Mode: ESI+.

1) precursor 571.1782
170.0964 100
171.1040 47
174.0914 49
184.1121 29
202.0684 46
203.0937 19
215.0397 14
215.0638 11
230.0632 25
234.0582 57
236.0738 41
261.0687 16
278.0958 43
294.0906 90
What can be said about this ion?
Unknown. Retention 1556 s.

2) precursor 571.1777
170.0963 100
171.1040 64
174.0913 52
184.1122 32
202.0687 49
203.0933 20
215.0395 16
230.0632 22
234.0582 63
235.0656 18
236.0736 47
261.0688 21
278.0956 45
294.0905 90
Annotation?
No confident match or formula. Retention 1536 s.

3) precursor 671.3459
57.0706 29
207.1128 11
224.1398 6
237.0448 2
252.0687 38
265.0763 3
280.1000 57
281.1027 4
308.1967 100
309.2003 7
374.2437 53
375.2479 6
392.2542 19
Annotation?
Unknown. Retention 1531 s.

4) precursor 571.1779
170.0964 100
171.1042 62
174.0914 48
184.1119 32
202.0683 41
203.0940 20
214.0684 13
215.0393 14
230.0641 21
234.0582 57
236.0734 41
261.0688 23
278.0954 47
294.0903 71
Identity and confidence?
Not annotated. Retention 1535 s.

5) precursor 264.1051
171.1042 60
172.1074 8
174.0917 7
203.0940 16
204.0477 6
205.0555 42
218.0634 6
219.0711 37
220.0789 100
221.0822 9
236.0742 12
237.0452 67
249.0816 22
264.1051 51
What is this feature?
Likely formula C14H17NO2S ([M+H]+, ion C14H18NO2S+). Retention 1558 s.
Assigned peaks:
- 204.0477 = C11H10NOS+ loss of C3H8O
- 218.0634 = C12H12NOS+ loss of C2H6O
- 220.0789 = C12H14NOS+ loss of C2H4O
- 236.0742 = C12H14NO2S+ loss of C2H4
- 264.1051 = C14H18NO2S+ precursor
Possible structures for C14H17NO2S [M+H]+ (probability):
- ethyl (R)-5-(dimethylamino)naphthalene-1-sulfinate, CCOS(=O)c1cccc2c(N(C)C)cccc12: 15%
- other: 85%

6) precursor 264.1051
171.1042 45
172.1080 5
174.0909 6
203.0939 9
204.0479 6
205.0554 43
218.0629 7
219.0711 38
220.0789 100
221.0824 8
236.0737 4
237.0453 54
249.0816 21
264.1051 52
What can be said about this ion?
Likely formula C14H17NO2S ([M+H]+, ion C14H18NO2S+). Retention 1510 s.
Assigned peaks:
- 204.0479 = C11H10NOS+ loss of C3H8O
- 218.0629 = C12H12NOS+ loss of C2H6O
- 220.0789 = C12H14NOS+ loss of C2H4O
- 236.0737 = C12H14NO2S+ loss of C2H4
- 264.1051 = C14H18NO2S+ precursor
Possible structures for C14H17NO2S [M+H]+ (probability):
- ethyl (R)-5-(dimethylamino)naphthalene-1-sulfinate, CCOS(=O)c1cccc2c(N(C)C)cccc12: 15%
- other: 85%

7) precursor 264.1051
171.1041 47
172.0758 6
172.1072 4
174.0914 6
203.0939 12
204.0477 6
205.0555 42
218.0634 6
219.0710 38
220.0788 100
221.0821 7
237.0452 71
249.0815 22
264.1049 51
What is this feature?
Likely formula C14H17NO2S ([M+H]+, ion C14H18NO2S+). Retention 1551 s.
Assigned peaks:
- 172.0758 = C11H10NO+ loss of C3H8OS
- 204.0477 = C11H10NOS+ loss of C3H8O
- 218.0634 = C12H12NOS+ loss of C2H6O
- 220.0788 = C12H14NOS+ loss of C2H4O
- 264.1049 = C14H18NO2S+ precursor
Possible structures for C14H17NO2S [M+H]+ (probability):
- ethyl (R)-5-(dimethylamino)naphthalene-1-sulfinate, CCOS(=O)c1cccc2c(N(C)C)cccc12: 15%
- other: 85%

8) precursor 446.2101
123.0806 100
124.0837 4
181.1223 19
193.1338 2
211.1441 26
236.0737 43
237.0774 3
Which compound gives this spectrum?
No annotation. Retention 1510 s.

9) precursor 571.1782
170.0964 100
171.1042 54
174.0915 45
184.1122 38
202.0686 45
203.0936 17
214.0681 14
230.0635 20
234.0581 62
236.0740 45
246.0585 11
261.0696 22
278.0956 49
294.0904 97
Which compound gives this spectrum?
Unassigned. Retention 1550 s.

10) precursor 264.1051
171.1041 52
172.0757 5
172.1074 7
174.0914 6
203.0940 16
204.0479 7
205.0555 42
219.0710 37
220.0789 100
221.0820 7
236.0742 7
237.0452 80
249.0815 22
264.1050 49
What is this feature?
Likely formula C14H17NO2S ([M+H]+, ion C14H18NO2S+). Retention 1554 s.
Assigned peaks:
- 172.0757 = C11H10NO+ loss of C3H8OS
- 204.0479 = C11H10NOS+ loss of C3H8O
- 220.0789 = C12H14NOS+ loss of C2H4O
- 236.0742 = C12H14NO2S+ loss of C2H4
- 264.1050 = C14H18NO2S+ precursor
Possible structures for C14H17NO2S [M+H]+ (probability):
- ethyl (R)-5-(dimethylamino)naphthalene-1-sulfinate, CCOS(=O)c1cccc2c(N(C)C)cccc12: 15%
- other: 85%

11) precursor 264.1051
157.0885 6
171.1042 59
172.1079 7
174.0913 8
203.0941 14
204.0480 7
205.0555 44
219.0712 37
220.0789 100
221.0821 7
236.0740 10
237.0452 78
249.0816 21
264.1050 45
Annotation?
Likely formula C14H17NO2S ([M+H]+, ion C14H18NO2S+). Retention 1557 s.
Assigned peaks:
- 204.0480 = C11H10NOS+ loss of C3H8O
- 220.0789 = C12H14NOS+ loss of C2H4O
- 236.0740 = C12H14NO2S+ loss of C2H4
- 264.1050 = C14H18NO2S+ precursor
Possible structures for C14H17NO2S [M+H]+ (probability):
- ethyl (R)-5-(dimethylamino)naphthalene-1-sulfinate, CCOS(=O)c1cccc2c(N(C)C)cccc12: 15%
- other: 85%

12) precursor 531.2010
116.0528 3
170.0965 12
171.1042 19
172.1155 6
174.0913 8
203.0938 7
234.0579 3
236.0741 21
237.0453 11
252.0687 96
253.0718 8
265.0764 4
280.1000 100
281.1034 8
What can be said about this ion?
Unassigned. Retention 1509 s.

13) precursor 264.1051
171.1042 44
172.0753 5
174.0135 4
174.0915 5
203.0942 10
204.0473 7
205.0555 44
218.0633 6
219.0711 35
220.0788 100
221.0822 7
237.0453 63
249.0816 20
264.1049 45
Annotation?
Likely formula C14H17NO2S ([M+H]+, ion C14H18NO2S+). Retention 1511 s.
Assigned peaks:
- 172.0753 = C11H10NO+ loss of C3H8OS
- 204.0473 = C11H10NOS+ loss of C3H8O
- 218.0633 = C12H12NOS+ loss of C2H6O
- 220.0788 = C12H14NOS+ loss of C2H4O
- 264.1049 = C14H18NO2S+ precursor
Possible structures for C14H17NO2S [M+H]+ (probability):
- ethyl (R)-5-(dimethylamino)naphthalene-1-sulfinate, CCOS(=O)c1cccc2c(N(C)C)cccc12: 15%
- other: 85%

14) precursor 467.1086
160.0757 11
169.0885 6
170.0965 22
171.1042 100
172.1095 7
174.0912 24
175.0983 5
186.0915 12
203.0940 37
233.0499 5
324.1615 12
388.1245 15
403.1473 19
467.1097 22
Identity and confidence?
No confident match or formula. Retention 1557 s.

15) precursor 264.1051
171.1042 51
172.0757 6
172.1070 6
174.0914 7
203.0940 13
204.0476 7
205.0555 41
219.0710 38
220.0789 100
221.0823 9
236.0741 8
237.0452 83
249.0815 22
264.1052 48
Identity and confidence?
Likely formula C14H17NO2S ([M+H]+, ion C14H18NO2S+). Likely class: Naphthalenes. Retention 1555 s.
Assigned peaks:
- 172.0757 = C11H10NO+ loss of C3H8OS
- 204.0476 = C11H10NOS+ loss of C3H8O
- 220.0789 = C12H14NOS+ loss of C2H4O
- 236.0741 = C12H14NO2S+ loss of C2H4
- 264.1052 = C14H18NO2S+ precursor
Possible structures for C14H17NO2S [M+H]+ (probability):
- ethyl (R)-5-(dimethylamino)naphthalene-1-sulfinate, CCOS(=O)c1cccc2c(N(C)C)cccc12: 15%
- other: 85%

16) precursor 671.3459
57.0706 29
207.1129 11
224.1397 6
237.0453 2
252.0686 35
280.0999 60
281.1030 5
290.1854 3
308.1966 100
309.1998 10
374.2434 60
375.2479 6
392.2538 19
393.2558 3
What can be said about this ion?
No annotation. Retention 1527 s.

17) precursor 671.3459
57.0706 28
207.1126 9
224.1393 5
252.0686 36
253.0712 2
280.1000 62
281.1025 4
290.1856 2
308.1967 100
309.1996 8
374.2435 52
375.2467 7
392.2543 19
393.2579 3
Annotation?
Not annotated. Retention 1519 s.

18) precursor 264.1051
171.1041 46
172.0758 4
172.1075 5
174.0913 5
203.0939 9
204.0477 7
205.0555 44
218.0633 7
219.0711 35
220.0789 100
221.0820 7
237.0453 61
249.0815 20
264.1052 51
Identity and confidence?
Likely formula C14H17NO2S ([M+H]+, ion C14H18NO2S+). Retention 1510 s.
Assigned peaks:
- 172.0758 = C11H10NO+ loss of C3H8OS
- 204.0477 = C11H10NOS+ loss of C3H8O
- 218.0633 = C12H12NOS+ loss of C2H6O
- 220.0789 = C12H14NOS+ loss of C2H4O
- 264.1052 = C14H18NO2S+ precursor
Possible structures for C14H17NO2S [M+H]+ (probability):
- ethyl (R)-5-(dimethylamino)naphthalene-1-sulfinate, CCOS(=O)c1cccc2c(N(C)C)cccc12: 15%
- other: 85%

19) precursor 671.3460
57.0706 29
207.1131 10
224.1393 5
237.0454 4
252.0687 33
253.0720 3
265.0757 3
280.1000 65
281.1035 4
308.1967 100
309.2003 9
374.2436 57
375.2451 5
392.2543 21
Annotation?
Not annotated. Retention 1529 s.

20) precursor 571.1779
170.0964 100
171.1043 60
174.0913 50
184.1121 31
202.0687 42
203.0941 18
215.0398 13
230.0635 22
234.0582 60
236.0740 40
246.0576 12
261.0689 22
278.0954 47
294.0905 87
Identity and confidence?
No annotation. Retention 1541 s.

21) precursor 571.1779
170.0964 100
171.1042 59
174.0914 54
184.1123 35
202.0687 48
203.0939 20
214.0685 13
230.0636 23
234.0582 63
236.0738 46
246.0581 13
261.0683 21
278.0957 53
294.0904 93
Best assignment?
Not annotated. Retention 1543 s.

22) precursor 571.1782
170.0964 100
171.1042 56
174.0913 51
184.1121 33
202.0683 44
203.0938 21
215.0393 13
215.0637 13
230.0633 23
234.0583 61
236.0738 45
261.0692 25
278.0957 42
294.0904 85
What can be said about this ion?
No confident match or formula. Retention 1549 s.

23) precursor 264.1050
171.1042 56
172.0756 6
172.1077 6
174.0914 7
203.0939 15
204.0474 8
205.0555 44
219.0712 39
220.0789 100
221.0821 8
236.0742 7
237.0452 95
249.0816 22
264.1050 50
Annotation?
Likely formula C14H17NO2S ([M+H]+, ion C14H18NO2S+). Likely class: Naphthalenes. Retention 1553 s.
Assigned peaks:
- 172.0756 = C11H10NO+ loss of C3H8OS
- 204.0474 = C11H10NOS+ loss of C3H8O
- 220.0789 = C12H14NOS+ loss of C2H4O
- 236.0742 = C12H14NO2S+ loss of C2H4
- 264.1050 = C14H18NO2S+ precursor
Possible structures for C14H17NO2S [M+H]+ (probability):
- ethyl (R)-5-(dimethylamino)naphthalene-1-sulfinate, CCOS(=O)c1cccc2c(N(C)C)cccc12: 15%
- other: 85%

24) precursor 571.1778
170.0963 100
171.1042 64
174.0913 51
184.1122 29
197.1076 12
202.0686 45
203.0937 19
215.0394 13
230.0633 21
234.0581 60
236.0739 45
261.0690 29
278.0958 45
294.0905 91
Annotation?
No annotation. Retention 1537 s.

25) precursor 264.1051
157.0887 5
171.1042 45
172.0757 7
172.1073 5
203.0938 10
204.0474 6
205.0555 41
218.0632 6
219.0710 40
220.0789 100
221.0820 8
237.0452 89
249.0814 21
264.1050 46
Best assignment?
Likely formula C14H17NO2S ([M+H]+, ion C14H18NO2S+). Likely class: Naphthalenes. Retention 1512 s.
Assigned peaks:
- 172.0757 = C11H10NO+ loss of C3H8OS
- 204.0474 = C11H10NOS+ loss of C3H8O
- 218.0632 = C12H12NOS+ loss of C2H6O
- 220.0789 = C12H14NOS+ loss of C2H4O
- 264.1050 = C14H18NO2S+ precursor
Possible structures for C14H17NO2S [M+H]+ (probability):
- ethyl (R)-5-(dimethylamino)naphthalene-1-sulfinate, CCOS(=O)c1cccc2c(N(C)C)cccc12: 15%
- other: 85%

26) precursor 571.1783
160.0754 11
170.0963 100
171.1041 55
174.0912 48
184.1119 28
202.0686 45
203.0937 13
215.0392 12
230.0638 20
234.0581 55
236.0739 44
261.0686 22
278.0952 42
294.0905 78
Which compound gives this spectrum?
No confident match or formula. Retention 1555 s.

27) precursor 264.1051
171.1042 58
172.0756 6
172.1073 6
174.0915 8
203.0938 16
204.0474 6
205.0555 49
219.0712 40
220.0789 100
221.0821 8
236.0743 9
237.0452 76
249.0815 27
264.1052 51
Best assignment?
Likely formula C14H17NO2S ([M+H]+, ion C14H18NO2S+). Likely class: Naphthalenes. Retention 1556 s.
Assigned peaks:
- 172.0756 = C11H10NO+ loss of C3H8OS
- 204.0474 = C11H10NOS+ loss of C3H8O
- 220.0789 = C12H14NOS+ loss of C2H4O
- 236.0743 = C12H14NO2S+ loss of C2H4
- 264.1052 = C14H18NO2S+ precursor
Possible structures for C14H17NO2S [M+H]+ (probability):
- ethyl (R)-5-(dimethylamino)naphthalene-1-sulfinate, CCOS(=O)c1cccc2c(N(C)C)cccc12: 15%
- other: 85%

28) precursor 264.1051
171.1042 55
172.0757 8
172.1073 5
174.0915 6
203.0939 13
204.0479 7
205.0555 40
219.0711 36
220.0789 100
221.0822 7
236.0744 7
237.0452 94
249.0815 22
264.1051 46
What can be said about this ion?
Likely formula C14H17NO2S ([M+H]+, ion C14H18NO2S+). Retention 1554 s.
Assigned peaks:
- 172.0757 = C11H10NO+ loss of C3H8OS
- 204.0479 = C11H10NOS+ loss of C3H8O
- 220.0789 = C12H14NOS+ loss of C2H4O
- 236.0744 = C12H14NO2S+ loss of C2H4
- 264.1051 = C14H18NO2S+ precursor
Possible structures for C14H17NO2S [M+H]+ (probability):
- ethyl (R)-5-(dimethylamino)naphthalene-1-sulfinate, CCOS(=O)c1cccc2c(N(C)C)cccc12: 15%
- other: 85%

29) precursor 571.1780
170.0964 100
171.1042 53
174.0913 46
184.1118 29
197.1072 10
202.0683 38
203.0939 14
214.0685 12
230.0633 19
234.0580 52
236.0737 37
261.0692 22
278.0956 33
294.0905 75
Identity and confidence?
Unassigned. Retention 1542 s.

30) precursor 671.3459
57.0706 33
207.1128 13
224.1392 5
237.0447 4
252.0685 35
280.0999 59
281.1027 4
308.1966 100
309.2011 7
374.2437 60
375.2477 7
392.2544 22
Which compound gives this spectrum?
Unassigned. Retention 1527 s.

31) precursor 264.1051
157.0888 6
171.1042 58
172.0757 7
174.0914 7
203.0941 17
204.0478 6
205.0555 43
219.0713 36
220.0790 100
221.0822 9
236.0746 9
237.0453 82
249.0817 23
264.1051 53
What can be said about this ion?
Likely formula C14H17NO2S ([M+H]+, ion C14H18NO2S+). Retention 1556 s.
Assigned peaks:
- 172.0757 = C11H10NO+ loss of C3H8OS
- 204.0478 = C11H10NOS+ loss of C3H8O
- 220.0790 = C12H14NOS+ loss of C2H4O
- 236.0746 = C12H14NO2S+ loss of C2H4
- 264.1051 = C14H18NO2S+ precursor
Possible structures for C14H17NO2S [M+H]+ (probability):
- ethyl (R)-5-(dimethylamino)naphthalene-1-sulfinate, CCOS(=O)c1cccc2c(N(C)C)cccc12: 15%
- other: 85%

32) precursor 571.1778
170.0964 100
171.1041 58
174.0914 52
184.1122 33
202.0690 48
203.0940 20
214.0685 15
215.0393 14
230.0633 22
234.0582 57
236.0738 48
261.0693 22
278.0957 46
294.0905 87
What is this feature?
No confident match or formula. Retention 1539 s.

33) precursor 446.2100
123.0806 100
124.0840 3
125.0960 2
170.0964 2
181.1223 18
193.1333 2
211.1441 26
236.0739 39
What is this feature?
Not annotated. Retention 1511 s.

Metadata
Source given for the study: environmental samples
This injection: method: carbonyl derivatization
Data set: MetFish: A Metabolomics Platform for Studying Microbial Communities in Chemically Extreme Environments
